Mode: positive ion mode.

{"spectrum": 1, "parentMz": 313.2723, "z": "1+", "data": [[313.273, 100, "C19H37O3+ precursor"], [295.226, 19], [277.216, 12], [257.247, 7, "C16H33O2+"], [109.101, 16, "C8H13+"], [97.101, 9, "C7H13+"], [95.086, 25, "C7H11+"], [85.101, 15, "C6H13+"], [83.086, 14, "C6H11+"], [81.070, 16, "C6H9+"]]}
Call: Composition C19H37O3+; not identified further. Retention time: 5.0 min.

{"spectrum": 2, "parentMz": 306.2060, "z": "1+", "data": [[306.209, 3, "C18H28NO3+ precursor"], [232.133, 5, "C14H18NO2+"], [222.149, 28, "C13H20NO2+"], [204.138, 15, "C13H18NO+"], [166.086, 3], [120.081, 100, "C8H10N+"], [119.085, 2], [85.065, 2]]}
Call: Likely formula C18H27NO3 ([M+H]+, ion C18H28NO3+). Retention time: 5.0 min.
Candidates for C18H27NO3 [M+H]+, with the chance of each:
  Phe-C9:0, CCCCCCCCC(=O)NC(Cc1ccccc1)C(=O)O, p=30%
  none of these, p=70%

{"spectrum": 3, "parentMz": 299.2569, "z": "1+", "data": [[253.195, 56], [245.226, 45, "C18H29+"], [155.143, 46, "C10H19O+"], [141.127, 44, "C9H17O+"], [123.117, 41, "C9H15+"], [109.101, 54, "C8H13+"], [97.101, 69, "C7H13+"], [95.086, 96, "C7H11+"], [83.086, 70, "C6H11+"], [81.070, 100, "C6H9+"]]}
Call: Level 3: related to FA 18:2, with +H2O (+18.0106 Da). Ion formula C18H35O3+. The scaffold is a hypothesis. Retention time: 5.1 min.

{"spectrum": 4, "parentMz": 415.3532, "z": "1+", "data": [[415.353, 10, "C23H47N2O4+ precursor"], [398.327, 3], [397.343, 14, "C23H45N2O3+"], [379.332, 10, "C23H43N2O2+"], [361.321, 3], [141.066, 3], [133.097, 3], [116.071, 10, "C5H10NO2+"], [115.087, 100, "C5H11N2O+"], [97.076, 2]]}
Call: Likely formula C23H46N2O4 ([M+H]+, ion C23H47N2O4+). Retention time: 5.1 min.
Candidates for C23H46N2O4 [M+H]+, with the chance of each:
  3-hydroxyoctadecanoyl ornithine, CCCCCCCCCCCCCCCC(O)CC(=O)NC(CCCN)C(=O)O, p=20%
  none of these, p=80%

{"spectrum": 5, "parentMz": 282.2431, "z": "1+", "data": [[282.243, 16, "C17H32NO2+ precursor"], [265.216, 100, "C17H29O2+"], [135.117, 16, "C10H15+"], [123.117, 19, "C9H15+"], [121.101, 16, "C9H13+"], [109.101, 37, "C8H13+"], [97.101, 13, "C7H13+"], [95.086, 61, "C7H11+"], [83.086, 15, "C6H11+"], [81.070, 52, "C6H9+"]]}
Call: Composition C17H32NO2+; not identified further. Retention time: 5.1 min.

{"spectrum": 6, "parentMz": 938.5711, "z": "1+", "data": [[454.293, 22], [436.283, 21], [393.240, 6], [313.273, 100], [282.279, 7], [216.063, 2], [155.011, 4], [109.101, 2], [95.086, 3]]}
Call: Unknown. Retention time: 5.1 min.

{"spectrum": 7, "parentMz": 907.5786, "z": "1+", "data": [[454.293, 35], [436.282, 25], [393.240, 6], [313.273, 100, "C19H37O3+"], [282.279, 7, "C18H36NO+"], [216.063, 2], [155.010, 5, "C3H8O5P+"], [95.086, 2]]}
Call: Composition C42H89N2O14P2+; not identified further. Retention time: 5.1 min.

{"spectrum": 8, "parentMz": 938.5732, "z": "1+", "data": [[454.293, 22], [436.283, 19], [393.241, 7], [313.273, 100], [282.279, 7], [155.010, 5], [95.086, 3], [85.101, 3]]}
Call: Unassigned. Retention time: 5.1 min.

{"spectrum": 9, "parentMz": 479.2765, "z": "1+", "data": [[461.267, 15, "C23H42O7P+"], [325.274, 100, "C20H37O3+"], [155.010, 44, "C3H8O5P+"], [135.117, 8, "C10H15+"], [121.101, 9, "C9H13+"], [98.984, 14, "H4O4P+"], [97.101, 9, "C7H13+"], [95.086, 14, "C7H11+"], [83.086, 12, "C6H11+"], [81.070, 12, "C6H9+"]]}
Call: Composition C23H44O8P+; not identified further. Retention time: 5.1 min.

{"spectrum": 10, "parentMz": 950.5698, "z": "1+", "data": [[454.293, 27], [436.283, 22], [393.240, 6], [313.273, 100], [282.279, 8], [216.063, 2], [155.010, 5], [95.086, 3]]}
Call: Not annotated. Retention time: 5.1 min.

{"spectrum": 11, "parentMz": 500.4069, "z": "1+", "data": [[500.406, 55, "C27H54N3O5+ precursor"], [483.380, 17, "C27H51N2O5+"], [482.396, 38, "C27H52N3O4+"], [356.316, 43, "C21H42NO3+"], [262.176, 23, "C11H24N3O4+"], [244.166, 31, "C11H22N3O3+"], [171.113, 100, "C8H15N2O2+"], [154.086, 93, "C8H12NO2+"], [153.103, 13, "C8H13N2O+"], [89.060, 14]]}
Call: Ion C27H54N3O5+; neutral C27H53N3O5, RDBE 3; structure open. Retention time: 5.1 min.

{"spectrum": 12, "parentMz": 304.2992, "z": "1+", "data": [[304.299, 100, "C21H38N+ precursor"], [212.237, 22, "C14H30N+"], [91.054, 37, "C7H7+"], [85.065, 1]]}
Call: Composition C21H38N+; not identified further. Retention time: 5.2 min.

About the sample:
Species: Amycolatopsis
MS platform: Q-Exactive
Preparation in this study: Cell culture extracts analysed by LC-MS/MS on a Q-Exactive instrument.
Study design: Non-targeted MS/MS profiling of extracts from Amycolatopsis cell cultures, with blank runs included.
Material: cell culture extract
Method: Q-Exactive LC-MS/MS
Data set: Amycolatopsis Extracts
MassIVE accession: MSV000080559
